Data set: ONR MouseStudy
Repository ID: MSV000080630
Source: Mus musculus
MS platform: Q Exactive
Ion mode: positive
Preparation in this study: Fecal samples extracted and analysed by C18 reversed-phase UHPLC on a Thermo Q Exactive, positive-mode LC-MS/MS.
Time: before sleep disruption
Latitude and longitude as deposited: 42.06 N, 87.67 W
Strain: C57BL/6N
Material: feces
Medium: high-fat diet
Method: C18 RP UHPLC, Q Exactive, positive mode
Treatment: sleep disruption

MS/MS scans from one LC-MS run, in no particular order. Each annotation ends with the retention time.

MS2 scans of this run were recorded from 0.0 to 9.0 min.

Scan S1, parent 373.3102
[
81.070=6919 [C6H9+]
90.977=3484
95.086=10000 [C7H11+]
107.085=5552 [C8H11+]
109.101=7881 [C8H13+]
121.101=4324 [C9H13+]
123.117=4080 [C9H15+]
135.117=5439 [C10H15+]
149.133=5220 [C11H17+]
373.311=6064 [C25H41O2+ precursor]
]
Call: Composition C25H41O2+; not identified further. (p = 1.00). Retention 5.5 min.

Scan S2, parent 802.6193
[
215.180=449 [C16H23+]
339.268=1185 [C24H35O+]
355.264=477 [C24H35O2+]
356.267=665
357.279=10000 [C24H37O2+]
358.282=2266
375.287=592 [C24H39O3+]
410.325=559 [C24H44NO4+]
413.267=1617 [C26H37O4+]
]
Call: Composition C48H84NO8+; not identified further. This ion alone may not settle the call. (p = 0.98). Retention 5.0 min.

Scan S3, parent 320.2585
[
58.066=1536 [C3H8N+]
91.054=4978 [C7H7+]
92.058=335
95.086=278 [C7H11+]
124.076=597 [C7H10NO+]
149.096=297 [C10H13O+]
189.127=353 [C13H17O+]
228.196=2644 [C13H26NO2+ loss of C7H8]
229.199=282
320.258=10000 [C20H34NO2+ precursor]
]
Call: C20H34NO2+; most likely C20H34NO2 as [M]+. No structure assigned. (p = 0.92). Retention 3.5 min.
Ranked candidates for C20H34NO2 [M]+: C[N+](C)(CCCCCCCCCCC(=O)O)Cc1ccccc1 (in silico) (17%); none of these (83%)

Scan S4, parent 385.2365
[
81.070=639 [C6H9+]
107.085=450 [C8H11+]
121.101=533 [C9H13+]
173.096=646 [C12H13O+]
216.115=1153 [C14H16O2+•]
302.217=575
323.201=568 [C22H27O2+ loss of C2H6O2]
367.228=1921 [C24H31O3+ loss of H2O]
368.231=489
385.237=10000 [C24H33O4+ precursor]
]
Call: Composition C24H33O4+; not identified further. (p = 0.92). Retention 4.2 min.

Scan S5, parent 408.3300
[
57.070=4727 [C4H9+]
71.086=995 [C5H11+]
73.029=1261 [C3H5O2+]
89.060=9229
107.070=877 [C4H11O3+]
133.086=4834
156.138=2820 [C9H18NO+]
177.112=1072
195.123=10000 [C8H19O5+]
196.126=782
]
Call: Composition C21H46NO6+; not identified further. Likely class: Carboxylic acids and derivatives. (p = 0.99). Retention 5.7 min.

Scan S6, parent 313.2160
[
81.070=5073 [C6H9+]
105.070=2830 [C8H9+]
133.101=2532 [C10H13+]
147.117=2499 [C11H15+]
159.117=3853 [C12H15+]
161.133=3083 [C12H17+]
253.194=3528 [C19H25+ loss of C2H4O2]
267.211=3975 [C20H27+ loss of CH2O2]
295.204=3640 [C21H27O+ loss of H2O]
313.216=10000 [C21H29O2+ precursor]
]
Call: Composition C21H29O2+; not identified further. (p = 0.99). Retention 3.6 min.

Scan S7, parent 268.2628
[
57.070=1533 [C4H9+]
67.055=737 [C5H7+]
69.070=1427 [C5H9+]
81.070=1653 [C6H9+]
83.086=1199 [C6H11+]
95.085=1414 [C7H11+]
109.101=764 [C8H13+]
121.101=1300 [C9H13+]
238.253=1240 [C16H32N+ loss of CH2O]
268.263=10000 [C17H34NO+ precursor]
]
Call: Composition C17H34NO+; not identified further. (p = 0.99). Retention 4.8 min.

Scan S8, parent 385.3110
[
85.029=2443 [C4H5O2+]
95.086=2146 [C7H11+]
113.096=3743 [C7H13O+]
121.101=1169 [C9H13+]
145.101=2744 [C11H13+]
149.096=4539 [C10H13O+]
159.117=2321 [C12H15+]
227.179=1239 [C17H23+]
367.300=10000 [C26H39O+ loss of H2O]
368.304=3970
]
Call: Composition C26H41O2+; not identified further. Likely class: Steroids and steroid derivatives. (p = 1.00). Retention 4.3 min.

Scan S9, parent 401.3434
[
81.070=10000 [C6H9+]
121.101=3208 [C9H13+]
135.117=3088 [C10H15+]
147.117=3022 [C11H15+]
161.133=2979 [C12H17+]
255.211=8462 [C19H27+]
273.222=5327 [C19H29O+]
277.216=3794 [C18H29O2+]
383.331=3818 [C27H43O+ loss of H2O]
401.342=6685 [C27H45O2+ precursor]
]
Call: Composition C27H45O2+; not identified further. Likely class: Steroids and steroid derivatives. (p = 1.00). Retention 4.8 min.

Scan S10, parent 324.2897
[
57.070=10000 [C4H9+]
69.070=6411 [C5H9+]
71.086=8408 [C5H11+]
83.086=6538 [C6H11+]
85.101=5747 [C6H13+]
95.086=5991 [C7H11+]
97.101=5947 [C7H13+]
135.117=5806 [C10H15+]
247.242=7246 [C18H31+ loss of C2H7NO2]
265.252=6836 [C18H33O+ loss of C2H5NO]
]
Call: [M+H]+ of NAE 18:2, C20H37NO2 (rule-based lipid annotation). Retention 5.4 min.

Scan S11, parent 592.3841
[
175.148=3489 [C13H19+]
187.148=4170 [C14H19+]
189.128=3447 [C13H17O+]
189.163=4319 [C14H21+]
217.159=10000 [C15H21O+]
391.301=3118
409.311=6421 [C28H41O2+]
437.305=6953
455.318=4795
539.337=3364 [C33H47O6+ loss of 2 H2O + NH3]
]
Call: Composition C33H54NO8+; not identified further. (p = 0.95). Retention 4.6 min.

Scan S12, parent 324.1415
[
57.070=600 [C4H9+]
67.055=489 [C5H7+]
81.070=2472 [C6H9+]
115.039=1245 [C5H7O3+]
123.044=518 [C7H7O2+]
123.117=6279 [C9H15+]
155.032=10000 [C5H8NaO4+]
277.140=7090
278.143=547
324.142=2878 [C14H23NNaO6+ precursor]
]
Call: C14H23NNaO6+; most likely C14H23NO6 as [M+Na]+. No structure assigned. Likely class: Fatty Acyls. (p = 0.95). Retention 4.9 min.

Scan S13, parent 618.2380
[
59.050=8418 [C3H7O+]
60.053=656
117.091=3271 [C6H13O2+]
140.068=842 [C5H11NNaO2+]
148.004=10000
175.133=651 [C9H19O3+]
395.255=1964
484.249=2139
502.259=869
520.267=2213
]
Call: C26H45NNaO10S2+; most likely C26H45NO10S2 as [M+Na]+. No structure assigned. Likely class: Steroids and steroid derivatives. (p = 0.97). Retention 4.6 min.

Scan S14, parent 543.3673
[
95.086=2588 [C7H11+]
121.101=1913 [C9H13+]
173.133=2676 [C13H17+]
187.148=7534 [C14H19+]
191.179=10000 [C14H23+]
197.080=2620 [C10H13O4+]
201.164=1863 [C15H21+]
203.179=2380 [C15H23+]
233.154=2773 [C15H21O2+]
307.189=2455 [C18H27O4+]
]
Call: C33H51O6+; most likely C33H50O6 as [M+H]+. No structure assigned. Likely class: Prenol lipids. (p = 0.91). Retention 4.9 min.

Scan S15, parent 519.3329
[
119.086=3967 [C9H11+]
121.101=3928 [C9H13+]
173.133=4919 [C13H17+]
175.148=10000 [C13H19+]
185.133=5435 [C14H17+]
187.148=6011 [C14H19+]
189.164=3992 [C14H21+]
205.159=7207 [C14H21O+]
437.305=5044 [C29H41O3+ loss of CH6O4]
455.315=4995 [C29H43O4+ loss of CH2O2 + H2O]
]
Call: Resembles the [M+H]+ spectrum of a known compound (CC1CCC2(C(=O)O)CCC3(C)C(=CCC4C5(C)C(O)C(O)C(O)C(C)(C)C5CCC43C)C2C1(C)O, m/z 505.3524); the precursor differs by +O -H2. (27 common, 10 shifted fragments) So [M+H]+ of C30H46O7. Treat the relationship as a lead only. Retention 3.9 min.

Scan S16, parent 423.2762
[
81.070=2949 [C6H9+]
95.086=3940 [C7H11+]
147.117=3347 [C11H15+]
159.117=4563 [C12H15+]
185.132=4729 [C14H17+]
199.148=3918 [C15H19+]
351.231=6147 [C24H31O2+ loss of H8O4]
353.248=3198
369.243=10000 [C24H33O3+ loss of 3 H2O]
387.253=8740 [C24H35O4+ loss of 2 H2O]
]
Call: Level 3: related to the [M+H]+ ion of Gymnemagenin, CC1(C)CC2C3=CCC4C5(C)CCC(O)C(C)(CO)C5CCC4(C)C3(C)CC(O)C2(CO)C(O)C1O, with -C6H12 (-84.0939 Da). 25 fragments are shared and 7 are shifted. So [M+H]+ of C24H38O6. The link is tentative. Retention 3.5 min.

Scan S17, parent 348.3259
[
58.066=1393 [C3H8N+]
91.054=4255 [C7H7+]
95.085=393 [C7H11+]
131.001=511
149.012=770
256.263=2340 [C16H34NO+ loss of C7H8]
257.265=467
285.160=407
294.166=617
348.326=10000 [C23H42NO+ precursor]
]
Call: C23H42NO+; most likely C23H42NO as [M]+. No structure assigned. Likely class: Benzene and substituted derivatives. (p = 0.91). Retention 4.3 min.
Ranked candidates for C23H42NO [M]+: C[N+](C)(CCCCCCCCCCCCCCO)Cc1ccccc1 (in silico) (18%); none of these (82%)

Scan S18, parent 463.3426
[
71.086=1455 [C5H11+]
81.070=1616 [C6H9+]
89.060=1445
95.086=1948 [C7H11+]
109.101=1793 [C8H13+]
151.075=1730 [C9H11O2+]
167.070=10000 [C9H11O3+]
427.321=1925 [C28H43O3+ loss of 2 H2O]
445.331=2445 [C28H45O4+ loss of H2O]
446.334=1874
]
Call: Composition C28H47O5+; not identified further. (p = 0.98). Retention 6.2 min.

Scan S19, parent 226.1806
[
81.070=2686 [C6H9+]
83.086=2424 [C6H11+]
84.960=1978
95.086=3018 [C7H11+]
97.101=2100 [C7H13+]
121.101=1835 [C9H13+]
162.007=2556
163.148=3020 [C12H19+ loss of CH5NO2]
180.175=6890 [C12H22N+ loss of CH2O2]
226.180=10000 [C13H24NO2+ precursor]
]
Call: Composition C13H24NO2+; not identified further. (p = 1.00). Retention 3.7 min.

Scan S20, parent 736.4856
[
71.086=2576 [C5H11+]
85.101=1356 [C6H13+]
87.044=3948 [C4H7O2+]
89.060=2651 [C4H9O2+]
103.039=10000 [C4H7O3+]
131.071=1372 [C6H11O3+]
133.086=1310 [C6H13O3+]
147.066=1205 [C6H11O4+]
247.206=1586 [C17H27O+]
291.232=1904 [C19H31O2+]
]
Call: C37H70NO13+; most likely C37H66O13 as [M+NH4]+. No structure assigned. Likely class: Phenol ethers. (p = 0.99). Retention 5.4 min.
Ranked candidates for C37H66O13 [M+NH4]+: CCCCCCCCCc1ccc(OCCOCCOCCOCCOCCOCCOCCOCCOCCOCCOCC(=O)O)cc1 (45%); CCC(C)CCC(CC)c1ccc(OCCOCCOCCOCCOCCOCCOCCOCCOCCOCCOCC(=O)O)cc1 (7%); none of these (48%)

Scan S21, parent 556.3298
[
95.086=3247 [C7H11+]
109.101=2947 [C8H13+]
121.101=2974 [C9H13+]
126.022=10000 [C2H8NO3S+]
159.116=3196 [C12H15+]
161.132=3223 [C12H17+]
253.195=3467 [C19H25+]
377.284=4209 [C27H37O+]
502.299=4519 [C29H44NO4S+ loss of 3 H2O]
520.306=3953 [C29H46NO5S+ loss of 2 H2O]
]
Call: C29H50NO7S+; most likely C29H49NO7S as [M+H]+. No structure assigned. Likely class: Steroids and steroid derivatives. (p = 0.85). Retention 3.8 min.

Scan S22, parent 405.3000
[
81.070=2698 [C6H9+]
95.085=2922 [C7H11+]
133.101=3032 [C10H13+]
145.101=2871 [C11H13+]
147.117=3591 [C11H15+]
159.117=6484 [C12H15+]
325.253=3167 [C23H33O+ loss of C2H8O3]
369.279=10000 [C25H37O2+ loss of 2 H2O]
371.257=5693 [C24H35O3+ loss of CH6O]
387.289=3938 [C25H39O3+ loss of H2O]
]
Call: Composition C25H41O4+; not identified further. Likely class: Steroids and steroid derivatives. (p = 1.00). Retention 4.8 min.

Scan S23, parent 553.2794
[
95.086=1460 [C7H11+]
107.086=1385 [C8H11+]
109.101=1525 [C8H13+]
126.022=1560
135.117=1301 [C10H15+]
147.117=1290 [C11H15+]
455.313=8442 [C27H44NaO4+ loss of H2O4S]
456.318=2930
473.324=10000 [C27H46NaO5+ loss of SO3]
474.327=4150
]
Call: C27H46NaO8S+; most likely C27H46O8S as [M+Na]+. No structure assigned. Likely class: Steroids and steroid derivatives. (p = 0.94). Retention 3.8 min.
